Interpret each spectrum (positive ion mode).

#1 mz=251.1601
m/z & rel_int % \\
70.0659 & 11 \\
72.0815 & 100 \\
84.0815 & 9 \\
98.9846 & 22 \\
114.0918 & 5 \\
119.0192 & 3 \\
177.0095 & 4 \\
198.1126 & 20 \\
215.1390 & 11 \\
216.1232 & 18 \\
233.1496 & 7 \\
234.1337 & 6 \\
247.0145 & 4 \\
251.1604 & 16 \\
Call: Ion C10H23N2O5+, likely [M+H]+ of C10H22N2O5; structure open. Collision energy 27.5.
Assigned peaks: 251.1604: precursor; 234.1337: C10H20NO5+ (NH3 lost); 233.1496: C10H21N2O4+ (H2O lost); 216.1232: C10H18NO4+ (H2O + NH3 lost); 215.1390: C10H19N2O3+ (2 H2O lost); 198.1126: C10H16NO3+ (2 H2O + NH3 lost); 114.0918: C6H12NO+; 84.0815: C5H10N+; 72.0815: C4H10N+; 70.0659: C4H8N+
Candidates for C10H22N2O5 [M+H]+, with the chance of each: NCCCCNCC(=O)C(O)C(O)C(O)CO (in silico): 0.05; NCCCCNC1C(O)OC(CO)C(O)C1O (in silico): 0.04; NCCCCNCC1(O)OC(CO)C(O)C1O (in silico): 0.04; NCCCCNC(C=O)C(O)C(O)C(O)CO (in silico): 0.03; something else: 0.84

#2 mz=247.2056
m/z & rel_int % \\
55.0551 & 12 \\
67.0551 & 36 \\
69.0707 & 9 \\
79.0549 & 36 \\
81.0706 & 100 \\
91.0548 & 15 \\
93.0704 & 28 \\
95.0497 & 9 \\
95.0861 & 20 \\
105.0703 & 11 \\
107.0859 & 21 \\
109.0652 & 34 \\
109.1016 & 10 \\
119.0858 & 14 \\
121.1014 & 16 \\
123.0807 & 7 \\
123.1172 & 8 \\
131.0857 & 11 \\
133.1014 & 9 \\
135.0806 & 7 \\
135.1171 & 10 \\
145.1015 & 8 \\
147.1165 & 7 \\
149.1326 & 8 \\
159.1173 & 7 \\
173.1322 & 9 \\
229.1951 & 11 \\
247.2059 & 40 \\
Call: The ion is C17H27O+. Collision energy 27.5.
Assigned peaks: 247.2059: precursor; 229.1951: C17H25+ (H2O lost); 173.1322: C13H17+ (C4H10O lost); 159.1173: C12H15+ (C5H12O lost); 149.1326: C11H17+ (C6H10O lost); 147.1165: C11H15+; 145.1015: C11H13+; 135.1171: C10H15+; 135.0806: C9H11O+; 133.1014: C10H13+; 131.0857: C10H11+; 123.1172: C9H15+; 123.0807: C8H11O+; 121.1014: C9H13+; 119.0858: C9H11+; 109.1016: C8H13+; 109.0652: C7H9O+; 107.0859: C8H11+; 105.0703: C8H9+; 95.0861: C7H11+; 95.0497: C6H7O+; 93.0704: C7H9+; 91.0548: C7H7+; 81.0706: C6H9+; 79.0549: C6H7+; 69.0707: C5H9+; 67.0551: C5H7+; 55.0551: C4H7+

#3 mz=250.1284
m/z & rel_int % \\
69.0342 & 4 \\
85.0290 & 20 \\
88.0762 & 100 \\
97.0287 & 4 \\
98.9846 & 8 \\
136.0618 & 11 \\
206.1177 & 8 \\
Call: Ion C10H20NO6+, likely [M+H]+ of C10H19NO6; structure open. Collision energy 27.5.
Assigned peaks: 136.0618: C4H10NO4+; 88.0762: C4H10NO+; 85.0290: C4H5O2+
Candidates for C10H19NO6 [M+H]+, with the chance of each: 2-(hydroxymethyl)-6-morpholin-4-yloxane-3,4,5-triol, OCC1OC(N2CCOCC2)C(O)C(O)C1O: 0.09; N-[3,4,5-trihydroxy-6-(hydroxymethyl)oxan-2-yl]butanamide, CCCC(=O)NC1OC(CO)C(O)C(O)C1O: 0.03; something else: 0.88

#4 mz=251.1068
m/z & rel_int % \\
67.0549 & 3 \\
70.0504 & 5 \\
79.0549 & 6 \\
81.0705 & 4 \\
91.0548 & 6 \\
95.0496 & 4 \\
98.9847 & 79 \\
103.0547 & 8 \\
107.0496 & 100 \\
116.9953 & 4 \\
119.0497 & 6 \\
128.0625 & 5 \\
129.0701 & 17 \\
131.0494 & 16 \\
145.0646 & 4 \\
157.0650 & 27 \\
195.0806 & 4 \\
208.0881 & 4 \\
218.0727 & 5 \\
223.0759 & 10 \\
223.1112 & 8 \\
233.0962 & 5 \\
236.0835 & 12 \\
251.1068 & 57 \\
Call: The ion is C17H15O2+. Collision energy 27.5.
Assigned peaks: 251.1068: precursor; 236.0835: C16H12O2+•; 233.0962: C17H13O+ (H2O lost); 223.0759: C15H11O2+ (C2H4 lost); 157.0650: C11H9O+ (C6H6O lost); 145.0646: C10H9O+; 131.0494: C9H7O+; 129.0701: C10H9+; 119.0497: C8H7O+; 107.0496: C7H7O+; 103.0547: C8H7+; 95.0496: C6H7O+; 91.0548: C7H7+; 79.0549: C6H7+

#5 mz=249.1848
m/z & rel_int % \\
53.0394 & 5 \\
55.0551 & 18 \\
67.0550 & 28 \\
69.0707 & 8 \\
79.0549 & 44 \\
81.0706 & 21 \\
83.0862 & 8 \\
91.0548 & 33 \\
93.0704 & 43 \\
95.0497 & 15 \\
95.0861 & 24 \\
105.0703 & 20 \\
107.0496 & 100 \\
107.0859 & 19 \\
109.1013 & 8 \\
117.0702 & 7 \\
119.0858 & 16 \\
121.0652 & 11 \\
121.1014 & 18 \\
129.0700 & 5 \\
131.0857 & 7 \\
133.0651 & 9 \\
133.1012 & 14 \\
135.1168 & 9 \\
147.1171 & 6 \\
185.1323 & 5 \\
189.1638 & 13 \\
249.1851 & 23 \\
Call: The ion is C16H25O2+. Collision energy 27.5.
Assigned peaks: 249.1851: precursor; 189.1638: C14H21+ (C2H4O2 lost); 185.1323: C14H17+ (C2H8O2 lost); 147.1171: C11H15+; 135.1168: C10H15+; 133.1012: C10H13+; 133.0651: C9H9O+; 131.0857: C10H11+; 129.0700: C10H9+; 121.1014: C9H13+; 121.0652: C8H9O+; 119.0858: C9H11+; 117.0702: C9H9+; 109.1013: C8H13+; 107.0859: C8H11+; 107.0496: C7H7O+; 105.0703: C8H9+; 95.0861: C7H11+; 95.0497: C6H7O+; 93.0704: C7H9+; 91.0548: C7H7+; 83.0862: C6H11+; 81.0706: C6H9+; 79.0549: C6H7+; 69.0707: C5H9+; 67.0550: C5H7+; 55.0551: C4H7+; 53.0394: C4H5+

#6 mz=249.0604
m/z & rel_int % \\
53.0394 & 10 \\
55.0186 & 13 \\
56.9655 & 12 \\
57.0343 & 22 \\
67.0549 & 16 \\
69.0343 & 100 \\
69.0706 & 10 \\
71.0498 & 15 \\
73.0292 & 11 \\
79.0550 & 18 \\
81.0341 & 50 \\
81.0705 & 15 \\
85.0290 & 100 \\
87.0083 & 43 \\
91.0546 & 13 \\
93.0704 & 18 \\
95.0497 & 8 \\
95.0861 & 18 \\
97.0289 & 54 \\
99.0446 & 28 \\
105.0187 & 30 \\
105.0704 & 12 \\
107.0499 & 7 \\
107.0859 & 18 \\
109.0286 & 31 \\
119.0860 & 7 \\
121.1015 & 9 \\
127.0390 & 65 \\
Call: The ion is C9H13O8+. Collision energy 27.5.
Assigned peaks: 127.0390: C6H7O3+; 109.0286: C6H5O2+; 107.0499: C7H7O+; 105.0187: C3H5O4+; 99.0446: C5H7O2+; 97.0289: C5H5O2+; 95.0497: C6H7O+; 93.0704: C7H9+; 91.0546: C7H7+; 87.0083: C3H3O3+; 85.0290: C4H5O2+; 81.0705: C6H9+; 81.0341: C5H5O+; 79.0550: C6H7+; 73.0292: C3H5O2+; 71.0498: C4H7O+; 69.0706: C5H9+; 69.0343: C4H5O+; 67.0549: C5H7+; 57.0343: C3H5O+; 55.0186: C3H3O+; 53.0394: C4H5+
Candidates for C9H14O9 [M+H-H2O]+, with the chance of each: O=C(O)CC(=O)OCC1OC(O)C(O)C(O)C1O: 0.27; something else: 0.73

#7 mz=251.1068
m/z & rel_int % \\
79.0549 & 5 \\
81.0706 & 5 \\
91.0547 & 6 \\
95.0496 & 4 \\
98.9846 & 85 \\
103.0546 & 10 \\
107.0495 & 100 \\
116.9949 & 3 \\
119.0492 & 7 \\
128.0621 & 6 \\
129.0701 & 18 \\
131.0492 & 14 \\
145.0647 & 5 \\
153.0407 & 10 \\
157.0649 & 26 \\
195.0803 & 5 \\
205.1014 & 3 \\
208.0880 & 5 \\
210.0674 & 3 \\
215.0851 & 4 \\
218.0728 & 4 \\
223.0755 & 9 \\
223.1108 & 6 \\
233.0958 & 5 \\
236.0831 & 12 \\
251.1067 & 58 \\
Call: The ion is C17H15O2+. Collision energy 27.5.
Assigned peaks: 251.1067: precursor; 236.0831: C16H12O2+•; 233.0958: C17H13O+ (H2O lost); 223.0755: C15H11O2+ (C2H4 lost); 195.0803: C14H11O+ (C3H4O lost); 157.0649: C11H9O+ (C6H6O lost); 145.0647: C10H9O+; 131.0492: C9H7O+; 129.0701: C10H9+; 119.0492: C8H7O+; 107.0495: C7H7O+; 103.0546: C8H7+; 91.0547: C7H7+; 81.0706: C6H9+; 79.0549: C6H7+

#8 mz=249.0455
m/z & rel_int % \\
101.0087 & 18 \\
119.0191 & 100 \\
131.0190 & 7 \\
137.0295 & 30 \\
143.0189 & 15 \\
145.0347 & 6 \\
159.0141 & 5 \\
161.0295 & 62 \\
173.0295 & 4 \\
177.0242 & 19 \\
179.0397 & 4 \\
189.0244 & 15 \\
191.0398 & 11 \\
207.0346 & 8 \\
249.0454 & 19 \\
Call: Not annotated. Collision energy 27.5.

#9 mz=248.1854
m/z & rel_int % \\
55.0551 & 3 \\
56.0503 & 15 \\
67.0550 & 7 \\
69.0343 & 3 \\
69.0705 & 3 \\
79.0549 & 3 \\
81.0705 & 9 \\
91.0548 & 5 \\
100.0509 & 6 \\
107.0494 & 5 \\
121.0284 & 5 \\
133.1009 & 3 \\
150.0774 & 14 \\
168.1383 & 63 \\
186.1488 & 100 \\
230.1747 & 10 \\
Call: Ion C12H26NO4+, likely [M+H]+ of C12H25NO4; structure open. Collision energy 27.5.
Assigned peaks: 186.1488: C10H20NO2+ (C2H6O2 lost); 168.1383: C10H18NO+ (C2H8O3 lost); 150.0774: C5H12NO4+ (C7H14 lost); 107.0494: C7H7O+; 91.0548: C7H7+; 81.0705: C6H9+; 67.0550: C5H7+; 56.0503: C3H6N+

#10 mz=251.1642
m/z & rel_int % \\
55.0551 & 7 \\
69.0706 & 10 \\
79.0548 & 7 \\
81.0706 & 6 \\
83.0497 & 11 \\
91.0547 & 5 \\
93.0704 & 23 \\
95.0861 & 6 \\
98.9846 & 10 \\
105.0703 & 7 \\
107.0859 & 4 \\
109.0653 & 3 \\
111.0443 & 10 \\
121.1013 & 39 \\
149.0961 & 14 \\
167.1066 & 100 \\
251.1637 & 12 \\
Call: The ion is C15H23O3+. Collision energy 27.5.
Assigned peaks: 251.1637: precursor; 167.1066: C10H15O2+ (C5H8O lost); 149.0961: C10H13O+; 121.1013: C9H13+; 111.0443: C6H7O2+; 107.0859: C8H11+; 105.0703: C8H9+; 95.0861: C7H11+; 93.0704: C7H9+; 91.0547: C7H7+; 83.0497: C5H7O+; 81.0706: C6H9+; 79.0548: C6H7+; 69.0706: C5H9+; 55.0551: C4H7+

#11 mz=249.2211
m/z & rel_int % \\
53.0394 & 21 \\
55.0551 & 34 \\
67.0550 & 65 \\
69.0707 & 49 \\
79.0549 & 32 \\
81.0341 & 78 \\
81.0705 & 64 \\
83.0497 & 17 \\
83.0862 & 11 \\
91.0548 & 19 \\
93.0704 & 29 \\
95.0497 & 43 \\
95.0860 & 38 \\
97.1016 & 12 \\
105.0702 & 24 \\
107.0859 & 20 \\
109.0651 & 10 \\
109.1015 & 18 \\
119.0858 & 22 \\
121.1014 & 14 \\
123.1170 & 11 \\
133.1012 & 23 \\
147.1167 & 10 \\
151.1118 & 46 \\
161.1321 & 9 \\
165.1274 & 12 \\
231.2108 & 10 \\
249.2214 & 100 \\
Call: The ion is C17H29O+. Collision energy 27.5.
Assigned peaks: 249.2214: precursor; 231.2108: C17H27+ (H2O lost); 165.1274: C11H17O+ (C6H12 lost); 161.1321: C12H17+ (C5H12O lost); 151.1118: C10H15O+ (C7H14 lost); 147.1167: C11H15+; 133.1012: C10H13+; 123.1170: C9H15+; 121.1014: C9H13+; 119.0858: C9H11+; 109.1015: C8H13+; 109.0651: C7H9O+; 107.0859: C8H11+; 105.0702: C8H9+; 97.1016: C7H13+; 95.0860: C7H11+; 95.0497: C6H7O+; 93.0704: C7H9+; 91.0548: C7H7+; 83.0862: C6H11+; 83.0497: C5H7O+; 81.0705: C6H9+; 81.0341: C5H5O+; 79.0549: C6H7+; 69.0707: C5H9+; 67.0550: C5H7+; 55.0551: C4H7+; 53.0394: C4H5+

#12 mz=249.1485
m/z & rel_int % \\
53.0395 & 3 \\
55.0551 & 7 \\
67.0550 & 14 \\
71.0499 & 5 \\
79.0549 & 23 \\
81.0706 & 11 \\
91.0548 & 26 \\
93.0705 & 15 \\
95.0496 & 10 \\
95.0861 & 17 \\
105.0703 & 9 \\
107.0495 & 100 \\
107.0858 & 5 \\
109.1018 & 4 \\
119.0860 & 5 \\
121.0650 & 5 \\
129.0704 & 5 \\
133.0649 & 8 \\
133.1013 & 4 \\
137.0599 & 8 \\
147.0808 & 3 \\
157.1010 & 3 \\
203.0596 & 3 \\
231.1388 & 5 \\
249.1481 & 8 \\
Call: The ion is C15H21O3+. Collision energy 27.5.
Assigned peaks: 249.1481: precursor; 231.1388: C15H19O2+ (H2O lost); 137.0599: C8H9O2+; 133.0649: C9H9O+; 129.0704: C10H9+; 121.0650: C8H9O+; 119.0860: C9H11+; 107.0858: C8H11+; 107.0495: C7H7O+; 105.0703: C8H9+; 95.0861: C7H11+; 95.0496: C6H7O+; 93.0705: C7H9+; 91.0548: C7H7+; 81.0706: C6H9+; 79.0549: C6H7+; 71.0499: C4H7O+; 67.0550: C5H7+; 55.0551: C4H7+

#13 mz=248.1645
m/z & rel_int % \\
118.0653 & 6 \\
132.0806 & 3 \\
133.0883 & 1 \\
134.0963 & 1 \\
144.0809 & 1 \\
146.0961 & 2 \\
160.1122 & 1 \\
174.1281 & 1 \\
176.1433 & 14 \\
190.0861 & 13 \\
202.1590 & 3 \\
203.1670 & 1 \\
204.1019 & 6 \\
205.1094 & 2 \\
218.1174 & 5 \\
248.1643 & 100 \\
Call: Ion C15H22NO2+, likely [M+H]+ of C15H21NO2; structure open. Collision energy 27.5.
Assigned peaks: 248.1643: precursor; 218.1174: C13H16NO2+ (C2H6 lost); 205.1094: C12H15NO2+•; 204.1019: C12H14NO2+ (C3H8 lost); 202.1590: C14H20N+ (CH2O2 lost); 190.0861: C11H12NO2+ (C4H10 lost); 176.1433: C12H18N+ (C3H4O2 lost); 174.1281: C12H16N+ (C3H6O2 lost); 160.1122: C11H14N+ (C4H8O2 lost); 146.0961: C10H12N+; 144.0809: C10H10N+; 132.0806: C9H10N+; 118.0653: C8H8N+

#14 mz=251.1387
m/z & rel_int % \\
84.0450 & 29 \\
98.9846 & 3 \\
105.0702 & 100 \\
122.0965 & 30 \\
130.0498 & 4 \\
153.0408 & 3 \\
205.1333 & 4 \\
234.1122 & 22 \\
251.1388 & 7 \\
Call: Ion C13H19N2O3+, likely [M+H]+ of C13H18N2O3; structure open. Collision energy 27.5.
Assigned peaks: 251.1388: precursor; 234.1122: C13H16NO3+ (NH3 lost); 205.1333: C12H17N2O+ (CH2O2 lost); 122.0965: C8H12N+; 105.0702: C8H9+; 84.0450: C4H6NO+
Candidates for C13H18N2O3 [M+H]+, with the chance of each: 2-amino-5-oxo-5-(2-phenylethylamino)pentanoic acid, NC(CCC(=O)NCCc1ccccc1)C(=O)O (in silico): 0.23; something else: 0.77

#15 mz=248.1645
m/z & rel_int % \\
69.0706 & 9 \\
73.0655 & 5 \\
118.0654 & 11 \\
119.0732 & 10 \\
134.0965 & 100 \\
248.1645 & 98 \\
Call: The ion is C15H22NO2+. Collision energy 27.5.
Assigned peaks: 248.1645: precursor; 134.0965: C9H12N+; 119.0732: C8H9N+•; 118.0654: C8H8N+; 73.0655: C4H9O+; 69.0706: C5H9+

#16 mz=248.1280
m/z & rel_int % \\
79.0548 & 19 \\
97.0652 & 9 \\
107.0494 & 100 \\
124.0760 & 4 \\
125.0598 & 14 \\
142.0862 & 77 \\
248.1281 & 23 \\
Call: Ion C14H18NO3+, likely [M+H]+ of C14H17NO3; structure open. Collision energy 27.5.
Assigned peaks: 248.1281: precursor; 142.0862: C7H12NO2+; 125.0598: C7H9O2+; 124.0760: C7H10NO+; 107.0494: C7H7O+; 97.0652: C6H9O+; 79.0548: C6H7+

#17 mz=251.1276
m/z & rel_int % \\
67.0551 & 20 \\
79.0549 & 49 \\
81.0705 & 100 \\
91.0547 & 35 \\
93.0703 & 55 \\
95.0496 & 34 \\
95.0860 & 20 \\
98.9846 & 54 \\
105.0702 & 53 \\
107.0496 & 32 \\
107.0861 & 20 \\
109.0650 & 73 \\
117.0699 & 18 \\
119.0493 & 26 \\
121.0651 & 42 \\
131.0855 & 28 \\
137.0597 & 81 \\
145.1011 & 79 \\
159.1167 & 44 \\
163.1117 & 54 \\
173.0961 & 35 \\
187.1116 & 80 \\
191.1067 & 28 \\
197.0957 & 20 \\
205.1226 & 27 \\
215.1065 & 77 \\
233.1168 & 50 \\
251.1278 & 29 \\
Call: The ion is C14H19O4+. Collision energy 27.5.
Assigned peaks: 251.1278: precursor; 215.1065: C14H15O2+ (2 H2O lost); 205.1226: C13H17O2+ (CH2O2 lost); 197.0957: C14H13O+ (3 H2O lost); 191.1067: C12H15O2+ (C2H4O2 lost); 187.1116: C13H15O+ (CH2O2 + H2O lost); 173.0961: C12H13O+ (C2H6O3 lost); 163.1117: C11H15O+ (C3H4O3 lost); 159.1167: C12H15+ (C2H4O4 lost); 145.1011: C11H13+; 137.0597: C8H9O2+; 131.0855: C10H11+; 121.0651: C8H9O+; 119.0493: C8H7O+; 117.0699: C9H9+; 109.0650: C7H9O+; 107.0861: C8H11+; 107.0496: C7H7O+; 105.0702: C8H9+; 95.0860: C7H11+; 95.0496: C6H7O+; 93.0703: C7H9+; 91.0547: C7H7+; 81.0705: C6H9+; 79.0549: C6H7+; 67.0551: C5H7+

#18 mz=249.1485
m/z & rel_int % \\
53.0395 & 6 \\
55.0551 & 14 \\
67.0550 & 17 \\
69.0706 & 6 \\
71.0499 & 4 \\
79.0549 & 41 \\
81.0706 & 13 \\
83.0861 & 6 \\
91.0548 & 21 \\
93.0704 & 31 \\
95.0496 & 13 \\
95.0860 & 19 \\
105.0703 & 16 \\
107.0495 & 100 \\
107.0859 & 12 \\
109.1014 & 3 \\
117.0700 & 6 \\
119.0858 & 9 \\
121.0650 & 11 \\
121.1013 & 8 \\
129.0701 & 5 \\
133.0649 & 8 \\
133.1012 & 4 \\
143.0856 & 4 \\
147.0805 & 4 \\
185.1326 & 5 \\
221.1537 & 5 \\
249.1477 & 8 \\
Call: The ion is C15H21O3+. Collision energy 27.5.
Assigned peaks: 249.1477: precursor; 221.1537: C14H21O2+ (CO lost); 185.1326: C14H17+ (CH2O2 + H2O lost); 147.0805: C10H11O+; 133.1012: C10H13+; 133.0649: C9H9O+; 129.0701: C10H9+; 121.1013: C9H13+; 121.0650: C8H9O+; 119.0858: C9H11+; 117.0700: C9H9+; 107.0859: C8H11+; 107.0495: C7H7O+; 105.0703: C8H9+; 95.0860: C7H11+; 95.0496: C6H7O+; 93.0704: C7H9+; 91.0548: C7H7+; 83.0861: C6H11+; 81.0706: C6H9+; 79.0549: C6H7+; 71.0499: C4H7O+; 69.0706: C5H9+; 67.0550: C5H7+; 55.0551: C4H7+; 53.0395: C4H5+

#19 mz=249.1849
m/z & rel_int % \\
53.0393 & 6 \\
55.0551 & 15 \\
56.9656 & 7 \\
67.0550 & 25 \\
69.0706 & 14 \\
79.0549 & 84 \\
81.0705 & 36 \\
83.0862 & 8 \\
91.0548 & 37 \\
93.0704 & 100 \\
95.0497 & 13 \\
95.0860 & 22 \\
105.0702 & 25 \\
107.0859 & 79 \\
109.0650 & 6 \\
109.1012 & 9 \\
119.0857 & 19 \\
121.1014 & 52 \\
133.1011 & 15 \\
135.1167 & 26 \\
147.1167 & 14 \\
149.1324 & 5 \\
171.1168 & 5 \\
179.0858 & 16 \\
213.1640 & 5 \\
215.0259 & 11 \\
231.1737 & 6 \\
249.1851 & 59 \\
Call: The ion is C16H25O2+. Collision energy 27.5.
Assigned peaks: 249.1851: precursor; 213.1640: C16H21+ (2 H2O lost); 171.1168: C13H15+ (C3H10O2 lost); 149.1324: C11H17+; 147.1167: C11H15+; 135.1167: C10H15+; 133.1011: C10H13+; 121.1014: C9H13+; 119.0857: C9H11+; 109.1012: C8H13+; 109.0650: C7H9O+; 107.0859: C8H11+; 105.0702: C8H9+; 95.0860: C7H11+; 95.0497: C6H7O+; 93.0704: C7H9+; 91.0548: C7H7+; 83.0862: C6H11+; 81.0705: C6H9+; 79.0549: C6H7+; 69.0706: C5H9+; 67.0550: C5H7+; 55.0551: C4H7+; 53.0393: C4H5+

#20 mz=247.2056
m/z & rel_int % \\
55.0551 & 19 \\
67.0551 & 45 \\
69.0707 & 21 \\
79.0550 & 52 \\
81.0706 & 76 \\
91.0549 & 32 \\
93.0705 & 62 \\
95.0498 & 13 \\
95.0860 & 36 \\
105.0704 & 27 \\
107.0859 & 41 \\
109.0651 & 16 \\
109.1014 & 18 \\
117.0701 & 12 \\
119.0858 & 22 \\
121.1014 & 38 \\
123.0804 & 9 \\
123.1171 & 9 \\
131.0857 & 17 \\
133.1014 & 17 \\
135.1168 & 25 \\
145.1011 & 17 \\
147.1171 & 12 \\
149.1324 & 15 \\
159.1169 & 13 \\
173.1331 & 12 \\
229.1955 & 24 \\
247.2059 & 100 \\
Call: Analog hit: FA 18:4 | [M+H]+ | delta -30.0106 | -CH2O. Likely C17H26O, observed as [M+H]+. Collision energy 27.5.
Assigned peaks: 247.2059: precursor; 229.1955: C17H25+ (H2O lost); 159.1169: C12H15+ (C5H12O lost); 149.1324: C11H17+ (C6H10O lost); 147.1171: C11H15+; 145.1011: C11H13+; 135.1168: C10H15+; 133.1014: C10H13+; 131.0857: C10H11+; 123.1171: C9H15+; 123.0804: C8H11O+; 121.1014: C9H13+; 119.0858: C9H11+; 117.0701: C9H9+; 109.1014: C8H13+; 109.0651: C7H9O+; 107.0859: C8H11+; 105.0704: C8H9+; 95.0860: C7H11+; 95.0498: C6H7O+; 93.0705: C7H9+; 91.0549: C7H7+; 81.0706: C6H9+; 79.0550: C6H7+; 69.0707: C5H9+; 67.0551: C5H7+; 55.0551: C4H7+

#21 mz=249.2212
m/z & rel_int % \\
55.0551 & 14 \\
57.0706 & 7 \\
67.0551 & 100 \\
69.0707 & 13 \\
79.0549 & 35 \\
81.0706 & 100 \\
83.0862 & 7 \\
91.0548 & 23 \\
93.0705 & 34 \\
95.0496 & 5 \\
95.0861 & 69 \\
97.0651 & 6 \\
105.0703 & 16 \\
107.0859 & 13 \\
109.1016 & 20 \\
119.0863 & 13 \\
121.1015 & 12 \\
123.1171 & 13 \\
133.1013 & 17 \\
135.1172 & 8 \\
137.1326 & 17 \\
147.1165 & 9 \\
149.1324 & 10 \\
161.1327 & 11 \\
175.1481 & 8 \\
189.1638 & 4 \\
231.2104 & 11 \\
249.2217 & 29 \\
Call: The ion is C17H29O+. Collision energy 27.5.
Assigned peaks: 249.2217: precursor; 231.2104: C17H27+ (H2O lost); 175.1481: C13H19+ (C4H10O lost); 161.1327: C12H17+ (C5H12O lost); 149.1324: C11H17+; 147.1165: C11H15+; 137.1326: C10H17+; 135.1172: C10H15+; 133.1013: C10H13+; 123.1171: C9H15+; 121.1015: C9H13+; 119.0863: C9H11+; 109.1016: C8H13+; 107.0859: C8H11+; 105.0703: C8H9+; 97.0651: C6H9O+; 95.0861: C7H11+; 95.0496: C6H7O+; 93.0705: C7H9+; 91.0548: C7H7+; 83.0862: C6H11+; 81.0706: C6H9+; 79.0549: C6H7+; 69.0707: C5H9+; 67.0551: C5H7+; 57.0706: C4H9+; 55.0551: C4H7+

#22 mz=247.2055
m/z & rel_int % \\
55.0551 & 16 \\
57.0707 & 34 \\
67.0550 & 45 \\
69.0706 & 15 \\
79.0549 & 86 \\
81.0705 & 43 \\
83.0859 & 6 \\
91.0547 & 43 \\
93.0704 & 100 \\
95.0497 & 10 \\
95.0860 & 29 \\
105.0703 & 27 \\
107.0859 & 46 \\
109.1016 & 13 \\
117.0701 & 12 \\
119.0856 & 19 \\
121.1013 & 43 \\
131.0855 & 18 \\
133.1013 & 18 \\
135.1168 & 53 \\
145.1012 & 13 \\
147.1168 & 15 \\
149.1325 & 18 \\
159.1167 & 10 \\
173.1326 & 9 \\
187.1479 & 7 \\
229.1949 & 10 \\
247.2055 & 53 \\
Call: The ion is C17H27O+. Collision energy 27.5.
Assigned peaks: 247.2055: precursor; 229.1949: C17H25+ (H2O lost); 187.1479: C14H19+ (C3H8O lost); 173.1326: C13H17+ (C4H10O lost); 159.1167: C12H15+ (C5H12O lost); 149.1325: C11H17+ (C6H10O lost); 147.1168: C11H15+; 145.1012: C11H13+; 135.1168: C10H15+; 133.1013: C10H13+; 131.0855: C10H11+; 121.1013: C9H13+; 119.0856: C9H11+; 117.0701: C9H9+; 109.1016: C8H13+; 107.0859: C8H11+; 105.0703: C8H9+; 95.0860: C7H11+; 95.0497: C6H7O+; 93.0704: C7H9+; 91.0547: C7H7+; 83.0859: C6H11+; 81.0705: C6H9+; 79.0549: C6H7+; 69.0706: C5H9+; 67.0550: C5H7+; 57.0707: C4H9+; 55.0551: C4H7+

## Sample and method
Source given for the study: Cucurbita moschata
Mass spectrometer: Q Exactive
Title: Reference metabolome of Cucurbita moschata, several tissues, redundant spectra removed
